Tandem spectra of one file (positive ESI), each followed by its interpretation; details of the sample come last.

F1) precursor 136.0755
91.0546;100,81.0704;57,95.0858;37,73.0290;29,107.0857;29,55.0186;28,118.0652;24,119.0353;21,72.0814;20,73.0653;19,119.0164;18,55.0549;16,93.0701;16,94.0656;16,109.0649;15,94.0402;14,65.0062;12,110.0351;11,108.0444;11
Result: The ion is C8H10NO+. Eluted at 699 s. CE 30.
Peak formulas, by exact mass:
55.0186 = C3H3O+
55.0549 = C4H7+
81.0704 = C6H9+
91.0546 = C7H7+
93.0701 = C7H9+
94.0656 = C6H8N+
108.0444 = C6H6NO+
109.0649 = C7H9O+
118.0652 = C8H8N+

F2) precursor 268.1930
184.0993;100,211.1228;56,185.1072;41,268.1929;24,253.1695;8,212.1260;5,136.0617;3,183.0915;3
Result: Not annotated. Eluted at 711 s. CE 30.

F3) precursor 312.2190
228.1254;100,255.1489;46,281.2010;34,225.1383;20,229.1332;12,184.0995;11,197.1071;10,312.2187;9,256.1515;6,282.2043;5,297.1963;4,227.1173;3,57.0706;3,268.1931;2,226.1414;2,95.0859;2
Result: Unassigned. Eluted at 685 s. CE 30.

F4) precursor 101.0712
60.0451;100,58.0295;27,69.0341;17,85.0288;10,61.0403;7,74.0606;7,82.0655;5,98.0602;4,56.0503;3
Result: The ion is C4H9N2O+. Eluted at 696 s. CE 30.
Peak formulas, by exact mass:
58.0295 = C2H4NO+
60.0451 = C2H6NO+
74.0606 = C3H8NO+

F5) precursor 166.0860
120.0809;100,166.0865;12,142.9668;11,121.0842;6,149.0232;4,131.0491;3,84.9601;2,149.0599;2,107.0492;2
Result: The ion is C9H12NO2+. Class: Carboxylic acids and derivatives. Eluted at 721 s. CE 30.
Peak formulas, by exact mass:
120.0809 = C8H10N+
166.0865 = C9H12NO2+ (precursor)

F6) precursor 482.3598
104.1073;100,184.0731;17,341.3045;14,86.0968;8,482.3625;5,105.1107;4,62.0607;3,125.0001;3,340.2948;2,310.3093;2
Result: [M+H]+ of LPC O-16:0, C24H52NO6P; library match, given at the level the spectrum supports. Branching and the place of the chain on the backbone are not determined. (ether lysophosphatidylcholine). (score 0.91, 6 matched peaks). Eluted at 707 s. CE 30.
Peak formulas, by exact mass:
86.0968 = C5H12N+
104.1073 = C5H14NO+
125.0001 = C2H6O4P+
184.0731 = C5H15NO4P+
482.3625 = C24H53NO6P+ (precursor)

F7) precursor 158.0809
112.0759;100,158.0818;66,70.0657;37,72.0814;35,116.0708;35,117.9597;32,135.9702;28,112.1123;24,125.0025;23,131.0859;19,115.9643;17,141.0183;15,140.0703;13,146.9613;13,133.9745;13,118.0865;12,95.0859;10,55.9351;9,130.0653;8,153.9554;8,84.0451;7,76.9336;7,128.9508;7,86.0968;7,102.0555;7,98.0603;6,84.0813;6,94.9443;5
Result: The ion is C7H12NO3+. Class: Carboxylic acids and derivatives. Eluted at 686 s. CE 30.
Peak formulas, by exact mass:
70.0657 = C4H8N+
72.0814 = C4H10N+
84.0451 = C4H6NO+
84.0813 = C5H10N+
86.0968 = C5H12N+
98.0603 = C5H8NO+
102.0555 = C4H8NO2+
112.0759 = C6H10NO+
116.0708 = C5H10NO2+
140.0703 = C7H10NO2+
158.0818 = C7H12NO3+ (precursor)
Candidates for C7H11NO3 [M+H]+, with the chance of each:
N-acetylproline, CC(=O)N1CCCC1C(=O)O (26%)
something else (74%)

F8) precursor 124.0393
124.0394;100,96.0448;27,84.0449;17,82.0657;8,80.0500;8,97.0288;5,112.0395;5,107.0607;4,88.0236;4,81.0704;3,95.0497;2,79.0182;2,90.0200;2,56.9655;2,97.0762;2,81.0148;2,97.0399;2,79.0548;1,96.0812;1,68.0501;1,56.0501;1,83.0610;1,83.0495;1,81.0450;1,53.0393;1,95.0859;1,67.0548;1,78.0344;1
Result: The ion is C6H6NO2+. Eluted at 691 s. CE 30.
Peak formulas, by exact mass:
68.0501 = C4H6N+
79.0182 = C5H3O+
80.0500 = C5H6N+
96.0448 = C5H6NO+
97.0288 = C5H5O2+
124.0394 = C6H6NO2+ (precursor)
Candidates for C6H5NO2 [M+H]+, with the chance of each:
nicotinic acid, O=C(O)c1cccnc1 (30%)
something else (70%)

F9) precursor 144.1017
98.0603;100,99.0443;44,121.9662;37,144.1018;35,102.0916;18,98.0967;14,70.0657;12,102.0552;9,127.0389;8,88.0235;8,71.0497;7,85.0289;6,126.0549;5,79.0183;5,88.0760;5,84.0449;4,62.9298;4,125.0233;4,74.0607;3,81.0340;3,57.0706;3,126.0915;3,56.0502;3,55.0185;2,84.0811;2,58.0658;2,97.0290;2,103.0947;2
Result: The ion is C7H14NO2+. Eluted at 700 s. CE 30.
Peak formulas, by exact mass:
70.0657 = C4H8N+
71.0497 = C4H7O+
79.0183 = C5H3O+
84.0449 = C4H6NO+
85.0289 = C4H5O2+
88.0760 = C4H10NO+
98.0603 = C5H8NO+
98.0967 = C6H12N+
99.0443 = C5H7O2+
102.0552 = C4H8NO2+
102.0916 = C5H12NO+
144.1018 = C7H14NO2+ (precursor)

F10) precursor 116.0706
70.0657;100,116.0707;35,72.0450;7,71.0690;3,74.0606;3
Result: The ion is C5H10NO2+. Class: Carboxylic acids and derivatives. Eluted at 708 s. CE 30.
Peak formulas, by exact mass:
70.0657 = C4H8N+
72.0450 = C3H6NO+
116.0707 = C5H10NO2+ (precursor)

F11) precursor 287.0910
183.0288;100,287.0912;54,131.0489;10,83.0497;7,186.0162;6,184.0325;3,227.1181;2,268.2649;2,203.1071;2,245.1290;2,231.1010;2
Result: C16H15O5+; most likely C16H14O5 as [M+H]+. No structure assigned. Eluted at 708 s. CE 30.
Peak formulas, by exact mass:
83.0497 = C5H7O+
131.0489 = C9H7O+
183.0288 = C8H7O5+
287.0912 = C16H15O5+ (precursor)

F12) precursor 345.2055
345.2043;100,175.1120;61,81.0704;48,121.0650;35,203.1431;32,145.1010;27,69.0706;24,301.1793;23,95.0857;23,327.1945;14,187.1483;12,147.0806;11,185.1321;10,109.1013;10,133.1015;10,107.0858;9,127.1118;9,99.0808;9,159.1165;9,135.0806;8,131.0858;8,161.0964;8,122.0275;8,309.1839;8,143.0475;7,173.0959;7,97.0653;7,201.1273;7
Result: Not annotated. Eluted at 709 s. CE 30.

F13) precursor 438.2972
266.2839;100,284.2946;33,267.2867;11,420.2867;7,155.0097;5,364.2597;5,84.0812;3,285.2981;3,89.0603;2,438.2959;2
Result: C21H44NO6P, seen as [M+H]+: LPE O-16:1. Compound class: ether lysophosphatidylethanolamine. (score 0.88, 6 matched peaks). Eluted at 699 s. CE 30.
Peak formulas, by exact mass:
84.0812 = C5H10N+
266.2839 = C18H36N+
284.2946 = C18H38NO+
438.2959 = C21H45NO6P+ (precursor)

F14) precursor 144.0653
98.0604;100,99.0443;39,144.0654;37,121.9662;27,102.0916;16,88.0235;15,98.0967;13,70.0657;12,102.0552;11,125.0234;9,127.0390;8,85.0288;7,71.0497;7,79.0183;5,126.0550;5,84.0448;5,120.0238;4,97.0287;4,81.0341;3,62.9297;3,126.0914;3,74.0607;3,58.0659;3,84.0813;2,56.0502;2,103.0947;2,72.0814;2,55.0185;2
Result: The ion is C6H10NO3+. Eluted at 684 s. CE 30.
Peak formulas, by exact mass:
70.0657 = C4H8N+
71.0497 = C4H7O+
79.0183 = C5H3O+
84.0448 = C4H6NO+
85.0288 = C4H5O2+
98.0604 = C5H8NO+
99.0443 = C5H7O2+
102.0552 = C4H8NO2+
126.0550 = C6H8NO2+
127.0390 = C6H7O3+
144.0654 = C6H10NO3+ (precursor)

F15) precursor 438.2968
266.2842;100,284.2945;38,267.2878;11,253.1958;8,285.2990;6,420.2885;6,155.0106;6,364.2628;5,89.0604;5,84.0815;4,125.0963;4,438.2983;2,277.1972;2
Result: Tentative: LPE O-16:1 (C21H44NO6P, [M+H]+). (ether lysophosphatidylethanolamine). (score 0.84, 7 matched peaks). Eluted at 724 s. CE 30.
Peak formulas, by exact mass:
84.0815 = C5H10N+
155.0106 = C3H8O5P+
266.2842 = C18H36N+
284.2945 = C18H38NO+
364.2628 = C18H39NO4P+
420.2885 = C21H43NO5P+
438.2983 = C21H45NO6P+ (precursor)

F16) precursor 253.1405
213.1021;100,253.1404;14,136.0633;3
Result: Unknown. Eluted at 718 s. CE 30.

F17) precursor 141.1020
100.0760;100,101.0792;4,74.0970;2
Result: The ion is C7H13N2O+. Eluted at 706 s. CE 30.
Peak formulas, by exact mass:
100.0760 = C5H10NO+

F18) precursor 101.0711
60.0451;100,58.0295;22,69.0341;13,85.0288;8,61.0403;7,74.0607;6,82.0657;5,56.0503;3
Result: The ion is C4H9N2O+. Eluted at 722 s. CE 30.
Peak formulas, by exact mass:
58.0295 = C2H4NO+
60.0451 = C2H6NO+
74.0607 = C3H8NO+

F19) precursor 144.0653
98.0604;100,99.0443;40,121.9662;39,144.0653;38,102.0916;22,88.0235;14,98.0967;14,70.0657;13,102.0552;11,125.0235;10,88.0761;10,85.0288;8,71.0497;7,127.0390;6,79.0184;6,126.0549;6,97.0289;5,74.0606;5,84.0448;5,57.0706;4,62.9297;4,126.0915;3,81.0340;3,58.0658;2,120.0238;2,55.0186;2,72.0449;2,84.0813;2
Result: The ion is C6H10NO3+. Eluted at 708 s. CE 30.
Peak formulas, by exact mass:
57.0706 = C4H9+
70.0657 = C4H8N+
71.0497 = C4H7O+
74.0606 = C3H8NO+
79.0184 = C5H3O+
84.0448 = C4H6NO+
85.0288 = C4H5O2+
88.0761 = C4H10NO+
97.0289 = C5H5O2+
98.0604 = C5H8NO+
99.0443 = C5H7O2+
102.0552 = C4H8NO2+
126.0549 = C6H8NO2+
127.0390 = C6H7O3+
144.0653 = C6H10NO3+ (precursor)

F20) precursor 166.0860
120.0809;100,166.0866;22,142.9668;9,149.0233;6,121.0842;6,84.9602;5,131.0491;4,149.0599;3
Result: The ion is C9H12NO2+. Class: Carboxylic acids and derivatives. Eluted at 698 s. CE 30.
Peak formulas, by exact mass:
120.0809 = C8H10N+
166.0866 = C9H12NO2+ (precursor)

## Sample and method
Source: Mus musculus
Instrument: Thermo Q Exactive Orbitrap
Material: kidney
Strain: C57BL/6
Treatment: sham surgery
Time: day 21 after surgery
Method: positive mode
Sample metadata: chromatography: Reversed phase; ACQUITY UPLC® HSS T3 column
Dataset: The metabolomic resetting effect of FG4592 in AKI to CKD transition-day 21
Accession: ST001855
